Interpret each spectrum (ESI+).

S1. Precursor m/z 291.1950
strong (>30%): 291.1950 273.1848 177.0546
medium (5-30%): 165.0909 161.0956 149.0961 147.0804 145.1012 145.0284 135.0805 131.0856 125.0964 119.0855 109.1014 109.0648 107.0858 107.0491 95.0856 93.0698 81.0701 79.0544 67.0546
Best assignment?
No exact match. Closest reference: FA 18:2;O3 ([M+H-2H2O]+ 293.2111), shifted by -2.0157 (-H2). Ion formula C18H27O3+. The scaffold is a hypothesis. Observed at 4.3 min.
Assigned peaks: 67.0546 C5H7+; 79.0544 C6H7+; 81.0701 C6H9+; 93.0698 C7H9+; 95.0856 C7H11+; 107.0491 C7H7O+; 107.0858 C8H11+; 109.0648 C7H9O+; 109.1014 C8H13+; 119.0855 C9H11+; 125.0964 C8H13O+; 131.0856 C10H11+; 135.0805 C9H11O+; 145.1012 C11H13+; 147.0804 C10H11O+; 149.0961 C10H13O+; 161.0956 C11H13O+; 273.1848 C18H25O2+; 291.1950 C18H27O3+ precursor

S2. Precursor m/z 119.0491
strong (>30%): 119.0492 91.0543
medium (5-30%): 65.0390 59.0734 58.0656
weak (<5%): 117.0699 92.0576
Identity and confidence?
The ion is C8H7O+. Possibly formed in the source. (p = 1.00). Observed at 4.3 min.
Assigned peaks: 65.0390 C5H5+; 91.0543 C7H7+; 119.0492 C8H7O+ precursor

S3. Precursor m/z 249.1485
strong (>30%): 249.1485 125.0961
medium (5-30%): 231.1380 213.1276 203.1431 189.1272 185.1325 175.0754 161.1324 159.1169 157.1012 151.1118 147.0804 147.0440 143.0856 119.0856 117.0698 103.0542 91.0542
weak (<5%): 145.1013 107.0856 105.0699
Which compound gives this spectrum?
Ion C15H21O3+, likely [M+H]+ of C15H20O3; structure open. (p = 0.87). Observed at 4.3 min.
Assigned peaks: 91.0542 C7H7+; 103.0542 C8H7+; 105.0699 C8H9+; 107.0856 C8H11+; 117.0698 C9H9+; 119.0856 C9H11+; 125.0961 C8H13O+; 143.0856 C11H11+; 145.1013 C11H13+; 147.0440 C9H7O2+; 147.0804 C10H11O+; 151.1118 C10H15O+; 157.1012 C12H13+; 159.1169 C12H15+; 161.1324 C12H17+; 175.0754 C11H11O2+; 185.1325 C14H17+; 189.1272 C13H17O+; 203.1431 C14H19O+; 213.1276 C15H17O+; 231.1380 C15H19O2+; 249.1485 C15H21O3+ precursor

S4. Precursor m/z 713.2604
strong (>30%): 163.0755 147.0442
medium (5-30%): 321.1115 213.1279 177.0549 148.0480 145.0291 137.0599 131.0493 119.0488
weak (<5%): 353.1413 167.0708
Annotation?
No annotation. Observed at 4.4 min.

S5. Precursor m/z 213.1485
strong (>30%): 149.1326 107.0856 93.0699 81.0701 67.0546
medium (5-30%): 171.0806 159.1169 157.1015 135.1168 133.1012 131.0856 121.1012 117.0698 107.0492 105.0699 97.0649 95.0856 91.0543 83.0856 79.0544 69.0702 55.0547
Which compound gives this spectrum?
The ion is C12H21O3+. (p = 1.00). Observed at 4.4 min.
Assigned peaks: 55.0547 C4H7+; 67.0546 C5H7+; 69.0702 C5H9+; 79.0544 C6H7+; 81.0701 C6H9+; 83.0856 C6H11+; 91.0543 C7H7+; 93.0699 C7H9+; 95.0856 C7H11+; 97.0649 C6H9O+; 105.0699 C8H9+; 107.0492 C7H7O+; 107.0856 C8H11+; 117.0698 C9H9+; 121.1012 C9H13+; 131.0856 C10H11+; 133.1012 C10H13+; 135.1168 C10H15+; 149.1326 C11H17+; 159.1169 C12H15+

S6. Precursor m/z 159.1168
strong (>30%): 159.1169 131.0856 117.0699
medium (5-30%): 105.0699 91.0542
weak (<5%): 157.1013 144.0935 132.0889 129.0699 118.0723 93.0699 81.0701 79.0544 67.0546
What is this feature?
The ion is C12H15+. (p = 1.00). Observed at 4.4 min.
Assigned peaks: 67.0546 C5H7+; 79.0544 C6H7+; 81.0701 C6H9+; 91.0542 C7H7+; 93.0699 C7H9+; 105.0699 C8H9+; 117.0699 C9H9+; 131.0856 C10H11+; 159.1169 C12H15+ precursor

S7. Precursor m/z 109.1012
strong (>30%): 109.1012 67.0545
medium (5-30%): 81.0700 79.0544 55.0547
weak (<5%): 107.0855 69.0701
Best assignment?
The ion is C8H13+. (p = 1.00). Observed at 4.4 min.
Assigned peaks: 55.0547 C4H7+; 67.0545 C5H7+; 79.0544 C6H7+; 81.0700 C6H9+; 109.1012 C8H13+ precursor

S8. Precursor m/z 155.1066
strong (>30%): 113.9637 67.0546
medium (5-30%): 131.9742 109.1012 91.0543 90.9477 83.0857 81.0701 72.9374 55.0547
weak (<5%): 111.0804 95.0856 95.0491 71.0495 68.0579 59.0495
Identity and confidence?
The ion is C9H15O2+. (p = 1.00). Observed at 4.4 min.
Assigned peaks: 55.0547 C4H7+; 59.0495 C3H7O+; 67.0546 C5H7+; 81.0701 C6H9+; 83.0857 C6H11+; 91.0543 C7H7+; 95.0856 C7H11+; 109.1012 C8H13+

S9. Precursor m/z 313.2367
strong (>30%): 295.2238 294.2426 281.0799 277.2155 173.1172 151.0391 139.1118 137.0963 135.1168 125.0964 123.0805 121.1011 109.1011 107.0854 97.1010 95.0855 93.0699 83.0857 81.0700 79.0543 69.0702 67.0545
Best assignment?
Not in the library, but it fragments like FA 18:2;O offset by +15.9949 = +O. That gives C18H32O4 ([M+H]+). The formula is firmer than the structure. Observed at 4.4 min.
Assigned peaks: 67.0545 C5H7+; 69.0702 C5H9+; 79.0543 C6H7+; 81.0700 C6H9+; 83.0857 C6H11+; 93.0699 C7H9+; 95.0855 C7H11+; 97.1010 C7H13+; 107.0854 C8H11+; 109.1011 C8H13+; 121.1011 C9H13+; 123.0805 C8H11O+; 125.0964 C8H13O+; 135.1168 C10H15+; 137.0963 C9H13O+; 139.1118 C9H15O+; 277.2155 C18H29O2+

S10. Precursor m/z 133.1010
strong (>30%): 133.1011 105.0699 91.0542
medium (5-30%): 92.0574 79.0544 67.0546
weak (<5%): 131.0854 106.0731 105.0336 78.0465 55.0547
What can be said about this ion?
The ion is C10H13+. (p = 1.00). Observed at 4.4 min.
Assigned peaks: 67.0546 C5H7+; 79.0544 C6H7+; 91.0542 C7H7+; 105.0699 C8H9+; 133.1011 C10H13+ precursor

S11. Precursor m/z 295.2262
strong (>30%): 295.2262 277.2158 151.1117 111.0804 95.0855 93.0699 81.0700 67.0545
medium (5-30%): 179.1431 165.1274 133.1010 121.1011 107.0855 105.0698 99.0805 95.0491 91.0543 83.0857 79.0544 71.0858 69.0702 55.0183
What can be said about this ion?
The ion is C18H31O3+. (p = 1.00). Observed at 4.6 min.
Assigned peaks: 55.0183 C3H3O+; 67.0545 C5H7+; 69.0702 C5H9+; 71.0858 C5H11+; 79.0544 C6H7+; 81.0700 C6H9+; 83.0857 C6H11+; 91.0543 C7H7+; 93.0699 C7H9+; 95.0491 C6H7O+; 95.0855 C7H11+; 99.0805 C6H11O+; 105.0698 C8H9+; 107.0855 C8H11+; 111.0804 C7H11O+; 121.1011 C9H13+; 133.1010 C10H13+; 151.1117 C10H15O+; 165.1274 C11H17O+; 179.1431 C12H19O+; 277.2158 C18H29O2+; 295.2262 C18H31O3+ precursor

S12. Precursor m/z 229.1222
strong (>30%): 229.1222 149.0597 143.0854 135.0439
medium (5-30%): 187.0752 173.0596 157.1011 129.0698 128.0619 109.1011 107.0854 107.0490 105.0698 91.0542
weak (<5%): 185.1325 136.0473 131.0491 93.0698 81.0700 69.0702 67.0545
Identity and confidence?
The ion is C15H17O2+. (p = 0.99). Observed at 4.6 min.
Assigned peaks: 91.0542 C7H7+; 93.0698 C7H9+; 105.0698 C8H9+; 107.0490 C7H7O+; 107.0854 C8H11+; 109.1011 C8H13+; 129.0698 C10H9+; 131.0491 C9H7O+; 135.0439 C8H7O2+; 143.0854 C11H11+; 149.0597 C9H9O2+; 157.1011 C12H13+; 173.0596 C11H9O2+; 187.0752 C12H11O2+; 229.1222 C15H17O2+ precursor

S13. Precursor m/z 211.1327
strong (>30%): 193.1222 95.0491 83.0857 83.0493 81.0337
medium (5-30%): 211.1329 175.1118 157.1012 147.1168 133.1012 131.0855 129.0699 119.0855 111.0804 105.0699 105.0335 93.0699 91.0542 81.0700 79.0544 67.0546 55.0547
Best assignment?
The ion is C12H19O3+. (p = 1.00). Observed at 4.7 min.
Ranked candidates for C12H18O3 [M+H]+: 2-furan-octanoic acid, O=C(O)CCCCCCCc1ccco1: 47%; not listed: 53%
Assigned peaks: 55.0547 C4H7+; 67.0546 C5H7+; 79.0544 C6H7+; 81.0337 C5H5O+; 81.0700 C6H9+; 83.0493 C5H7O+; 83.0857 C6H11+; 91.0542 C7H7+; 93.0699 C7H9+; 95.0491 C6H7O+; 105.0335 C7H5O+; 105.0699 C8H9+; 111.0804 C7H11O+; 119.0855 C9H11+; 129.0699 C10H9+; 131.0855 C10H11+; 133.1012 C10H13+; 147.1168 C11H15+; 157.1012 C12H13+; 175.1118 C12H15O+; 193.1222 C12H17O2+; 211.1329 C12H19O3+ precursor

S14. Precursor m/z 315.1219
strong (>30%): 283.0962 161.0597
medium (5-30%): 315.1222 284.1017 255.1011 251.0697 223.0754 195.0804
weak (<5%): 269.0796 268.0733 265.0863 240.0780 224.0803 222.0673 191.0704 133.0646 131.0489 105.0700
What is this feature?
The ion is C18H19O5+. (p = 1.00). Observed at 4.7 min.
Assigned peaks: 105.0700 C8H9+; 131.0489 C9H7O+; 161.0597 C10H9O2+; 195.0804 C14H11O+; 223.0754 C15H11O2+; 251.0697 C16H11O3+; 255.1011 C16H15O3+; 283.0962 C17H15O4+; 315.1222 C18H19O5+ precursor

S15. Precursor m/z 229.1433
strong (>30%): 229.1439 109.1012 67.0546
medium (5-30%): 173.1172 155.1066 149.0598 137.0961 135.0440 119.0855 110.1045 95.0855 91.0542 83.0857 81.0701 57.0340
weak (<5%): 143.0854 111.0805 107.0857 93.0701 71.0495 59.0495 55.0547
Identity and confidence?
Ion C12H21O4+, likely [M+H]+ of C12H20O4; structure open. (p = 0.95). Observed at 4.7 min.
Assigned peaks: 57.0340 C3H5O+; 59.0495 C3H7O+; 67.0546 C5H7+; 81.0701 C6H9+; 83.0857 C6H11+; 91.0542 C7H7+; 93.0701 C7H9+; 95.0855 C7H11+; 109.1012 C8H13+; 111.0805 C7H11O+; 119.0855 C9H11+; 137.0961 C9H13O+; 143.0854 C11H11+; 149.0598 C9H9O2+; 155.1066 C9H15O2+; 173.1172 C9H17O3+; 229.1439 C12H21O4+ precursor

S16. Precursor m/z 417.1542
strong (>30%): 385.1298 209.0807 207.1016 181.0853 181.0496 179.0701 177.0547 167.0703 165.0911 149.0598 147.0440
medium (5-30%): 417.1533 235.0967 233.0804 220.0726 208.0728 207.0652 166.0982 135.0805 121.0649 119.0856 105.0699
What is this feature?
The ion is C22H25O8+. (p = 0.98). Observed at 4.7 min.
Assigned peaks: 105.0699 C8H9+; 119.0856 C9H11+; 121.0649 C8H9O+; 135.0805 C9H11O+; 147.0440 C9H7O2+; 149.0598 C9H9O2+; 165.0911 C10H13O2+; 166.0982 C10H14O2+•; 167.0703 C9H11O3+; 177.0547 C10H9O3+; 179.0701 C10H11O3+; 181.0496 C9H9O4+; 181.0853 C10H13O3+; 207.0652 C11H11O4+; 207.1016 C12H15O3+; 208.0728 C11H12O4+•; 209.0807 C11H13O4+; 220.0726 C12H12O4+•; 233.0804 C13H13O4+; 235.0967 C13H15O4+; 417.1533 C22H25O8+ precursor

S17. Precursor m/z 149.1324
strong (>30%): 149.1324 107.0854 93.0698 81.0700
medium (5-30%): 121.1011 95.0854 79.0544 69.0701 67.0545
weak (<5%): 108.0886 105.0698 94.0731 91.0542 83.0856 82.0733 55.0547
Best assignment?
The ion is C11H17+. (p = 1.00). Observed at 4.7 min.
Assigned peaks: 55.0547 C4H7+; 67.0545 C5H7+; 69.0701 C5H9+; 79.0544 C6H7+; 81.0700 C6H9+; 83.0856 C6H11+; 91.0542 C7H7+; 93.0698 C7H9+; 95.0854 C7H11+; 107.0854 C8H11+; 121.1011 C9H13+; 149.1324 C11H17+ precursor

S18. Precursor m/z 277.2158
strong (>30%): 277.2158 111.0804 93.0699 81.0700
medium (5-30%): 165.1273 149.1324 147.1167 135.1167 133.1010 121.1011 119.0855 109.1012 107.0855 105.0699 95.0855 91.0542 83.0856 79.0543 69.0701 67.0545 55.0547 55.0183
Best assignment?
The ion is C18H29O2+. (p = 1.00). Observed at 4.7 min.
Assigned peaks: 55.0183 C3H3O+; 55.0547 C4H7+; 67.0545 C5H7+; 69.0701 C5H9+; 79.0543 C6H7+; 81.0700 C6H9+; 83.0856 C6H11+; 91.0542 C7H7+; 93.0699 C7H9+; 95.0855 C7H11+; 105.0699 C8H9+; 107.0855 C8H11+; 109.1012 C8H13+; 111.0804 C7H11O+; 119.0855 C9H11+; 121.1011 C9H13+; 133.1010 C10H13+; 135.1167 C10H15+; 147.1167 C11H15+; 149.1324 C11H17+; 165.1273 C11H17O+; 277.2158 C18H29O2+ precursor

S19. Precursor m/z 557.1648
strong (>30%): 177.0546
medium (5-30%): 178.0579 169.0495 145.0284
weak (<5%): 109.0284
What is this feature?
The ion is C28H29O12+. Class: Cinnamic acids and derivatives. (p = 0.91). Observed at 4.8 min.
Assigned peaks: 145.0284 C9H5O2+; 169.0495 C8H9O4+; 177.0546 C10H9O3+

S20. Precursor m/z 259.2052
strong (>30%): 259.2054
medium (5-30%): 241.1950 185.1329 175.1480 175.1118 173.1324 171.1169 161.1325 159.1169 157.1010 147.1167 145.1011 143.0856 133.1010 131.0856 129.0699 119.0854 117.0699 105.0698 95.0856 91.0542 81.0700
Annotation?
The ion is C18H27O+. (p = 1.00). Observed at 4.8 min.
Assigned peaks: 81.0700 C6H9+; 91.0542 C7H7+; 95.0856 C7H11+; 105.0698 C8H9+; 117.0699 C9H9+; 119.0854 C9H11+; 129.0699 C10H9+; 131.0856 C10H11+; 133.1010 C10H13+; 143.0856 C11H11+; 145.1011 C11H13+; 147.1167 C11H15+; 157.1010 C12H13+; 159.1169 C12H15+; 161.1325 C12H17+; 171.1169 C13H15+; 173.1324 C13H17+; 175.1118 C12H15O+; 175.1480 C13H19+; 185.1329 C14H17+; 241.1950 C18H25+; 259.2054 C18H27O+ precursor

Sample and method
Source given for the study: C57BL/6N
Acquired on: Q Exactive
Extract: methanol-water (1:1)
Time: post stress
Method: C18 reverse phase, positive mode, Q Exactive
Latitude and longitude as deposited: 42.06 N, 87.67 W
Material: rodent bedding
Dataset: ONR Primary - Stool
